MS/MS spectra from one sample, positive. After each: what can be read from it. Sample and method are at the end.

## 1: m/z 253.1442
235.1311:5 217.1222:9[C14H17O2+ (2 H2O lost)] 203.1047:4 189.1269:4 179.0721:4[C10H11O3+ (C4H10O lost)] 175.1111:5 171.1170:6[C13H15+ (CH6O4 lost)] 161.0606:8 156.0937:5 151.0757:44[C9H11O2+] 147.0821:10[C10H11O+] 147.0390:4 142.0784:4 137.0604:9[C8H9O2+] 135.0427:5 133.0998:5 128.0598:4 123.0797:6 123.0448:17[C7H7O2+] 121.0627:4 119.0861:6[C9H11+] 111.0451:9[C6H7O2+] 110.0686:6 109.0658:100[C7H9O+] 105.0712:10[C8H9+] 82.0753:4 81.0707:51[C6H9+] 79.0565:4
What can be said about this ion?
Composition C14H21O4+; not identified further. (p = 1.00). Elutes at 6.1 min.

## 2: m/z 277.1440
277.1474:5[precursor] 261.1130:12[C15H17O4+ (CH4 lost)] 251.1310:10 233.1210:5 222.0850:8 221.0815:100[C12H13O4+ (C4H8 lost)] 211.0602:22 206.0576:6 203.0712:20[C12H11O3+ (C4H10O lost)] 193.0853:8 193.0494:9 179.0715:19[C10H11O3+ (C6H10O lost)] 179.0345:54[C9H7O4+ (C7H14 lost)] 177.0558:5[C10H9O3+] 175.0777:18 167.0343:5[C8H7O4+] 161.0611:5[C10H9O2+] 151.0399:8[C8H7O3+] 147.0830:9 135.0455:19[C8H7O2+] 133.1030:6 129.0724:5 121.0662:5[C8H9O+] 119.0859:7[C9H11+] 109.0648:6[C7H9O+] 107.0491:9[C7H7O+] 105.0698:6[C8H9+] 91.0554:6[C7H7+]
Annotation?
C16H21O4+; most likely C16H20O4 as [M+H]+. No structure assigned. (p = 0.90). Elutes at 6.0 min.

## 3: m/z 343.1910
343.1916:44[precursor] 325.1798:48[C21H25O3+ (H2O lost)] 259.1335:62[C16H19O3+ (C5H8O lost)] 259.0969:32[C15H15O4+ (C6H12 lost)] 241.1222:20 235.1327:24 221.1519:41 217.1222:94 215.1066:20[C14H15O2+] 203.1448:21[C14H19O+] 199.1123:29[C14H15O+] 195.1407:48 189.1283:36[C13H17O+] 177.1270:33 177.0559:27[C10H9O3+] 175.1481:21[C13H19+] 161.1315:23 161.0977:24[C11H13O+] 153.0932:33 151.1491:20[C11H19+] 149.1319:40 147.1186:20 139.0744:37 135.1177:100[C10H15+] 135.0815:19[C9H11O+] 133.1031:40 127.0758:83[C7H11O2+] 119.0853:24[C9H11+]
What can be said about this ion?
Composition C21H27O4+; not identified further. (p = 0.98). Elutes at 5.8 min.

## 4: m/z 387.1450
353.1372:5 299.0927:4[C17H15O5+ (C4H8O2 lost)] 234.0850:12 233.0816:100[C13H13O4+] 218.0580:3 215.0703:5[C13H11O3+] 209.0451:9[C10H9O5+] 207.0658:7[C11H11O4+] 205.0875:4 197.0457:3[C9H9O5+] 194.0232:2 193.0494:3 192.0379:5 191.0702:4[C11H11O3+] 191.0351:39[C10H7O4+] 180.0382:11 179.0348:98[C9H7O4+] 176.0116:4 163.0405:7[C9H7O3+] 153.0191:5[C7H5O4+] 151.0390:3[C8H7O3+] 148.0482:5 147.0450:51[C9H7O2+] 135.0459:2 119.0499:18[C8H7O+] 109.0655:4 107.0493:2 91.0544:2
What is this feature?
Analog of 1-[3-[(2R)-2-hydroperoxy-3-methylbut-3-enyl]-2-hydroxy-4-methoxyphenyl]-3-(4-hydroxyphenyl)prop-2-en-1-one (C=C(C)C(Cc1c(OC)ccc(C(=O)C=Cc2ccc(O)cc2)c1O)OO); mass difference +15.9949, +O. 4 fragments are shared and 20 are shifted. That gives C21H22O7 ([M+H]+). The formula is firmer than the structure. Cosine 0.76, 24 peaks. Elutes at 5.9 min.

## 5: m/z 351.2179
267.1639:9 249.1500:81[C15H21O3+] 221.1523:15 209.0808:13[C11H13O4+] 193.0869:100[C11H13O3+] 191.0722:11[C11H11O3+] 181.0873:23[C10H13O3+] 175.0767:36[C11H11O2+] 165.0909:15[C10H13O2+] 163.0756:15[C10H11O2+] 159.1149:8 151.0757:8[C9H11O2+] 151.0402:39[C8H7O3+] 147.0833:21 145.1026:8[C11H13+] 139.0752:18[C8H11O2+] 139.0434:8 137.0597:13[C8H9O2+] 137.0246:17[C7H5O3+] 135.1176:11[C10H15+] 131.0868:8[C10H11+] 127.0783:8 123.0795:7 123.0453:11[C7H7O2+] 121.0645:22[C8H9O+] 119.0868:9[C9H11+] 109.0660:18[C7H9O+] 107.0863:12[C8H11+]
What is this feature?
C20H31O5+; most likely C20H30O5 as [M+H]+. No structure assigned. (p = 0.91). Elutes at 6.5 min.

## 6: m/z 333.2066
277.1429:3 265.1451:12[C15H21O4+ (C5H8 lost)] 259.1320:3 247.1332:4 231.1390:3 223.0972:3 210.0853:9 209.0814:100[C11H13O4+] 203.0711:4 193.0869:3 191.0714:20[C11H11O3+] 189.1281:3 175.0753:4 173.0603:8[C11H9O2+] 168.0376:5 167.0346:73[C8H7O4+] 163.0762:13[C10H11O2+] 153.0188:13[C7H5O4+] 149.0607:5[C9H9O2+] 149.0240:20[C8H5O3+] 147.0798:3 145.0652:5[C10H9O+] 135.0808:3 133.0650:5[C9H9O+] 123.0814:3 121.0291:2 117.0704:2 69.0714:3
Which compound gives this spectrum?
C20H29O4+; most likely C20H28O4 as [M+H]+. No structure assigned. (p = 0.96). Elutes at 5.9 min.
Possible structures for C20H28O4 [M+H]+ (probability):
- Hulupone, CC(C)=CCC1(CC=C(C)C)C(=O)C(O)=C(C(=O)CC(C)C)C1=O 0.11
- CCC(C)C(=O)C1=C(O)C(=O)C(CC=C(C)C)(CC=C(C)C)C1=O 0.09
- something else 0.80

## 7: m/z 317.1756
317.1745:14[precursor] 315.1929:3 263.0909:3 262.1168:19 261.1125:100[C15H17O4+ (C4H8 lost)] 247.0951:4 246.0878:3 219.0668:4 218.0986:3 218.0585:4 213.1292:3 205.0861:2 205.0509:5[C11H9O4+] 204.0477:2 195.0841:10 194.0821:63 193.0872:2 189.0916:2 178.0602:3 177.0554:27[C10H9O3+] 157.1018:3 149.0612:5[C9H9O2+] 145.1024:3 135.0082:3 133.0666:3 121.1050:3 121.0665:2 107.0870:2
Which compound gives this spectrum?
Composition C19H25O4+; not identified further. (p = 0.98). Elutes at 6.3 min.

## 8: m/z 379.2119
343.1915:12[C21H27O4+ (2 H2O lost)] 325.1807:15[C21H25O3+ (3 H2O lost)] 311.1496:18[C16H23O6+ (C5H8 lost)] 301.1440:9[C18H21O4+ (C3H10O2 lost)] 294.1425:16 293.1388:100[C16H21O5+ (C5H10O lost)] 283.1341:9[C18H19O3+ (C3H12O3 lost)] 275.1282:25[C16H19O4+] 265.1431:18 259.1332:21[C16H19O3+] 257.1172:7 251.0919:26[C13H15O5+] 240.0957:7 239.0921:57[C12H15O5+] 235.1334:16[C14H19O3+] 222.0844:9 221.0815:70[C12H13O4+] 217.1229:32[C14H17O2+] 217.0874:9[C13H13O3+] 209.0822:9[C11H13O4+] 203.0709:18[C12H11O3+] 193.0867:10[C11H13O3+] 191.0708:9[C11H11O3+] 189.1287:9[C13H17O+] 179.0704:10[C10H11O3+] 179.0348:11[C9H7O4+] 175.0756:13[C11H11O2+] 167.0341:14[C8H7O4+]
Best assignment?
C21H31O6+; most likely C21H30O6 as [M+H]+. No structure assigned. (p = 0.91). Elutes at 5.9 min.

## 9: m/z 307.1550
252.0973:1 251.0915:13[C13H15O5+ (C4H8 lost)] 222.0850:2 221.0819:17[C12H13O4+ (C5H10O lost)] 195.1032:1 183.0295:10[C8H7O5+] 182.0534:2 181.0504:28[C9H9O4+] 179.0349:1 177.0564:2 167.0338:4[C8H7O4+] 166.0223:8 165.0189:88[C8H5O4+] 164.0443:1 163.0396:12[C9H7O3+] 153.0190:1 140.0423:6 139.0396:100[C7H7O3+] 113.0603:8[C6H9O2+]
Best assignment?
Composition C17H23O5+; not identified further. (p = 0.99). Elutes at 6.3 min.

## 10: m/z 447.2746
361.2011:6[C21H29O5+ (C5H10O lost)] 359.1866:9[C21H27O5+ (C5H12O lost)] 312.1564:6 311.1493:35[C16H23O6+] 305.1385:11[C17H21O5+] 294.1420:18 293.1390:100[C16H21O5+] 289.1429:9 287.1279:13[C17H19O4+] 277.1443:11[C16H21O4+] 275.1288:24[C16H19O4+] 273.1129:7[C16H17O4+] 271.1333:6[C17H19O3+] 265.1448:11[C15H21O4+] 259.2066:11[C18H27O+] 259.1328:9 257.1163:8 251.0917:14[C13H15O5+] 247.1330:11[C15H19O3+] 240.0951:10 239.0915:68[C12H15O5+] 222.0848:7 221.0817:67[C12H13O4+] 217.0867:6[C13H13O3+] 209.0812:9[C11H13O4+] 179.0710:9[C10H11O3+] 179.0337:7 167.0351:15[C8H7O4+]
Identity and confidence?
C26H39O6+; most likely C26H38O6 as [M+H]+. No structure assigned. (p = 0.83). Elutes at 6.5 min.

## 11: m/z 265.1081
245.1191:2 210.0500:10 209.0452:100[C10H9O5+ (C4H8 lost)] 199.0263:14 191.0690:2 191.0348:3 182.0509:2 182.0158:4 181.0507:26[C9H9O4+ (C5H8O lost)] 181.0143:33[C8H5O5+ (C6H12 lost)] 167.0345:6[C8H7O4+ (C6H10O lost)] 164.0419:3 163.0746:2 163.0397:36[C9H7O3+] 153.0557:8[C8H9O3+] 153.0174:8 147.0817:2 143.0881:2 141.0668:2 139.0391:4 135.0827:2 135.0458:9 133.0631:2 123.0832:3 121.0666:3 107.0498:4[C7H7O+] 83.0124:4 79.0544:2
What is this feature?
C14H17O5+; most likely C14H16O5 as [M+H]+. No structure assigned. Class: Benzopyrans. (p = 0.96). Elutes at 5.7 min.

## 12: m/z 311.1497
311.1509:25[precursor] 293.1397:17[C16H21O5+ (H2O lost)] 275.1287:12[C16H19O4+ (2 H2O lost)] 251.0916:8[C13H15O5+ (C3H8O lost)] 240.0947:9 239.0920:100[C12H15O5+ (C4H8O lost)] 237.0778:4 233.0822:5[C13H13O4+ (C3H10O2 lost)] 222.0847:11 221.0814:96[C12H13O4+ (C4H10O2 lost)] 219.0653:5 215.0733:4 205.0859:4[C12H13O3+] 203.0717:18 197.0462:6[C9H9O5+] 195.0287:6 193.0889:3 191.0353:10 187.0752:4 183.0300:14[C8H7O5+] 179.0709:14[C10H11O3+] 179.0349:29[C9H7O4+] 175.0760:9[C11H11O2+] 169.0517:5 167.0342:5[C8H7O4+] 155.0359:7 151.0401:4 147.0815:4
Annotation?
Composition C16H23O6+; not identified further. (p = 1.00) May be an in-source fragment of scan 10. Elutes at 6.5 min.

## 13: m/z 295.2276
221.1547:7[C14H21O2+ (C4H10O lost)] 209.1549:4[C13H21O2+ (C5H10O lost)] 195.1379:5[C12H19O2+] 193.1592:12[C13H21O+] 177.1283:9[C12H17O+] 175.1493:4[C13H19+] 167.1445:4[C11H19O+] 159.1172:9[C12H15+] 149.1330:6[C11H17+] 139.0760:7[C8H11O2+] 137.0969:18[C9H13O+] 135.1172:5[C10H15+] 128.0793:8 127.0760:100[C7H11O2+] 123.0813:23[C8H11O+] 121.1018:7[C9H13+] 119.0862:6[C9H11+] 111.0815:6[C7H11O+] 109.1016:6[C8H13+] 109.0661:14[C7H9O+] 107.0866:9[C8H11+] 105.0701:5[C8H9+] 96.0906:4 95.0865:47[C7H11+] 93.0714:6 85.0658:6[C5H9O+] 81.0718:4 71.0139:5[C3H3O2+]
What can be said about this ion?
Composition C18H31O3+; not identified further. (p = 1.00). Elutes at 6.5 min.

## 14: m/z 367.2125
351.1593:50 293.1394:56[C16H21O5+ (C4H10O lost)] 279.1247:32[C15H19O5+ (C5H12O lost)] 275.1296:39 273.1494:25[C17H21O3+ (C3H10O3 lost)] 261.1121:65 259.1314:25 243.1033:31 237.1491:100[C14H21O3+] 229.1237:25 225.0761:26[C11H13O5+] 221.0816:100[C12H13O4+] 219.1383:35[C14H19O2+] 217.1223:39[C14H17O2+] 215.1069:25 207.0647:58 204.0758:26 203.0704:70 195.1396:41[C12H19O2+] 179.0711:61[C10H11O3+] 179.0361:40 177.1284:27[C12H17O+] 175.0763:25[C11H11O2+] 167.0343:24[C8H7O4+] 161.0613:50[C10H9O2+] 149.0601:39[C9H9O2+] 147.0811:28[C10H11O+] 127.0752:25[C7H11O2+]
Best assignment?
Composition C20H31O6+; not identified further. (p = 0.97). Elutes at 6.1 min.

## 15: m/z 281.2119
207.1391:14[C13H19O2+ (C4H10O lost)] 195.1396:12[C12H19O2+ (C5H10O lost)] 193.1608:15 179.1446:13[C12H19O+] 179.1072:6[C11H15O2+] 177.1273:17[C12H17O+] 165.1284:6[C11H17O+] 159.1176:9 149.1332:9[C11H17+] 139.0760:9[C8H11O2+] 137.0972:16[C9H13O+] 135.1170:7[C10H15+] 135.0815:5[C9H11O+] 133.1012:6[C10H13+] 123.0813:31[C8H11O+] 121.1024:11[C9H13+] 119.0859:8[C9H11+] 114.0634:7 113.0604:100[C6H9O2+] 111.0813:7[C7H11O+] 109.1023:9[C8H13+] 109.0658:12[C7H9O+] 107.0864:17[C8H11+] 105.0707:13[C8H9+] 95.0864:67[C7H11+] 95.0514:6 93.0709:10[C7H9+] 69.0721:5
Annotation?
Composition C17H29O3+; not identified further. (p = 0.98). Elutes at 6.2 min.

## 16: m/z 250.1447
196.0862:1 195.0855:8 195.0596:2 194.0824:100[C10H12NO3+ (C4H8 lost)] 179.0581:2 178.0581:8 177.0555:85[C10H9O3+ (C4H11N lost)] 166.0860:4 165.0186:2 153.0582:3 150.0647:3 149.0601:26[C9H9O2+] 148.0759:1 139.0411:4 138.0931:1 135.0091:7 131.0493:4 124.0479:2 123.0435:13 122.0705:1 121.0648:12[C8H9O+] 112.0758:3 111.0658:2 109.0304:2 105.0461:3 103.0553:5[C8H7+] 95.0517:2 93.0709:3
Which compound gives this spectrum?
Composition C14H20NO3+; not identified further. (p = 1.00). Elutes at 6.4 min.

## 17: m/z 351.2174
315.1968:29[C20H27O3+ (2 H2O lost)] 299.1649:34[C19H23O3+ (CH8O2 lost)] 283.1200:46 273.1494:34[C17H21O3+ (C3H10O2 lost)] 259.1335:76 259.0978:50 251.1287:29[C14H19O4+] 245.1177:28 237.1487:100[C14H21O3+] 231.1393:35[C15H19O2+] 229.1233:28 219.1380:42[C14H19O2+] 213.1279:33 211.0607:39[C10H11O5+] 205.0877:61[C12H13O3+] 195.1391:51[C12H19O2+] 193.0502:29[C10H9O4+] 191.0716:29[C11H11O3+] 189.1276:50[C13H17O+] 187.0755:30[C12H11O2+] 179.0704:48[C10H11O3+] 175.0757:58[C11H11O2+] 161.0605:47[C10H9O2+] 159.0811:33[C11H11O+] 151.0749:29 147.0816:43[C10H11O+] 133.0654:63[C9H9O+] 127.0762:35[C7H11O2+]
What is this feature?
C20H31O5+; most likely C20H30O5 as [M+H]+. No structure assigned. (p = 0.91). Elutes at 5.8 min.

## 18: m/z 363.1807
347.1869:42 329.1757:25 325.1803:19 293.1393:38[C16H21O5+ (C4H6O lost)] 279.1234:15[C15H19O5+ (C5H8O lost)] 275.1283:99[C16H19O4+ (C4H8O2 lost)] 261.1130:17[C15H17O4+] 259.1338:32[C16H19O3+] 259.0996:15 257.1181:100[C16H17O3+] 235.1330:25[C14H19O3+] 229.1232:27[C15H17O2+] 221.0804:29 217.1231:55[C14H17O2+] 217.0875:21[C13H13O3+] 215.1074:17[C14H15O2+] 215.0693:23 203.0715:43[C12H11O3+] 202.0874:23 197.0456:19[C9H9O5+] 193.0860:15[C11H13O3+] 189.1270:20 189.0918:17[C12H13O2+] 179.0351:17[C9H7O4+] 175.0763:27[C11H11O2+] 161.0606:17[C10H9O2+] 147.0818:17[C10H11O+] 137.0600:14[C8H9O2+]
Annotation?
Composition C20H27O6+; not identified further. (p = 1.00). Elutes at 5.9 min.

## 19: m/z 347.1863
311.1648:15[C20H23O3+ (2 H2O lost)] 273.1134:22[C16H17O4+ (C4H10O lost)] 271.1348:12[C17H19O3+ (C3H8O2 lost)] 265.1449:18[C15H21O4+ (C5H6O lost)] 261.1137:17[C15H17O4+ (C5H10O lost)] 259.1334:34[C16H19O3+ (C4H8O2 lost)] 255.1011:18 243.1024:21[C15H15O3+] 241.1234:11[C16H17O2+] 235.1335:14[C14H19O3+] 231.1386:11[C15H19O2+] 227.1067:12[C15H15O2+] 223.0598:17 217.1234:54[C14H17O2+] 215.1063:13 215.0713:14[C13H11O3+] 209.1536:16[C13H21O2+] 209.0815:62[C11H13O4+] 203.0710:76[C12H11O3+] 191.0708:100[C11H11O3+] 189.1282:29[C13H17O+] 175.0760:34[C11H11O2+] 163.0756:24[C10H11O2+] 161.0606:28[C10H9O2+] 149.0607:55[C9H9O2+] 147.0816:12[C10H11O+] 135.0818:14[C9H11O+] 121.0647:12[C8H9O+]
Annotation?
Composition C20H27O5+; not identified further. (p = 1.00). Elutes at 6.2 min.

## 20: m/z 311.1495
293.1390:38[C16H21O5+ (H2O lost)] 275.1289:36[C16H19O4+ (2 H2O lost)] 265.1425:10 257.1186:27[C16H17O3+ (3 H2O lost)] 251.0918:23[C13H15O5+ (C3H8O lost)] 247.1317:10 239.0922:50[C12H15O5+ (C4H8O lost)] 237.0774:10[C12H13O5+ (C4H10O lost)] 233.0808:19[C13H13O4+ (C3H10O2 lost)] 232.0733:11[C13H12O4+•] 229.1228:13[C15H17O2+ (CH6O4 lost)] 222.0844:12 221.0815:100[C12H13O4+ (C4H10O2 lost)] 219.0666:20 217.0503:10 215.0707:22[C13H11O3+ (C3H12O3 lost)] 205.0861:28[C12H13O3+] 203.0717:19 195.0276:18 191.0706:10[C11H11O3+] 191.0355:14 187.0765:16 181.0124:12 179.0714:19[C10H11O3+] 179.0343:25[C9H7O4+] 175.0768:14[C11H11O2+] 159.0823:11 147.0811:10[C10H11O+]
Which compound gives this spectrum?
Composition C16H23O6+; not identified further. (p = 1.00). Elutes at 6.0 min.

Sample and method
Source given for the study: food fermentation metagenome
Mass spectrometer: maXis
Study design: Untargeted LC-MS/MS metabolomics of a plate of fermented food samples (pickles, yogurt, tempeh, miso, bread, chocolate, salami and others) from the Global FoodOmics project. Samples are ethanol extracts with no designed treatment comparison; foods differ by type.
Preparation in this study: Standard ethanol extraction; C18 reversed-phase UHPLC, Bruker maXis Impact, positive polarity data-dependent LC-MS/MS.
Run details: food description: Styrian Golding hops pellet; extract: ethanol; method: maXis Impact, C18 RP-UHPLC, positive mode LC-MS/MS; dose: 10 uL injection; material: Grain_mixtures_zoo_foods_other_plant
Dataset: GFOP - Food - Plate4 fermented
